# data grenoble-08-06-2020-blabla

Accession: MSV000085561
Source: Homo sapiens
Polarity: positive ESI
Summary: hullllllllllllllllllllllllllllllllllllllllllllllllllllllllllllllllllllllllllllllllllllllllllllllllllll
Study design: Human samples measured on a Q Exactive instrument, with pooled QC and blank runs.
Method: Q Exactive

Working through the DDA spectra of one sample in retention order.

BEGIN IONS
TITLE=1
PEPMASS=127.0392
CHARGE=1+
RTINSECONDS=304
53.0393 4 C4H5+
55.0187 10 C3H3O+
57.0342 3 C3H5O+
71.0498 11 C4H7O+
81.0341 5 C5H5O+
81.0453 4
81.0704 6
82.0531 2
85.0655 4
85.0766 2
99.0446 6 C5H7O2+
109.0287 3 C6H5O2+
109.0480 3
127.0391 100 C6H7O3+ (precursor)
END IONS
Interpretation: Ion formula C6H7O3+; adduct and structure open. Confidence 1.00.

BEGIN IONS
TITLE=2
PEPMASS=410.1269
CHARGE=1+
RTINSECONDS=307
115.0544 2
137.0596 2
143.0491 12 C10H7O+
151.0753 15 C9H11O2+
160.0524 1
163.0627 6
165.0914 1
175.0753 9 C11H11O2+
178.0862 100 C10H12NO2+
258.0428 28
281.1165 1
313.1435 3
330.1694 6
410.1260 62 C19H24NO7S+ (precursor)
END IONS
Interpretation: C19H24NO7S+; most likely C19H23NO7S as [M+H]+. No structure assigned. Class: Isoquinolines and derivatives. Confidence 0.96.

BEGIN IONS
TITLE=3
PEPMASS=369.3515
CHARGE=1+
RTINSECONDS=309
57.0708 8 C4H9+
67.0550 11 C5H7+
81.0705 19 C6H9+
83.0862 8 C6H11+
95.0860 21 C7H11+
105.0703 11 C8H9+
107.0858 9 C8H11+
109.1015 18 C8H13+
119.0857 10 C9H11+
133.1010 8 C10H13+
135.1170 13 C10H15+
147.1169 24 C11H15+
161.1325 18 C12H17+
369.3512 100 C27H45+ (precursor)
END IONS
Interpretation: Ion formula C27H45+; adduct and structure open. Class: Steroids and steroid derivatives. Confidence 1.00.
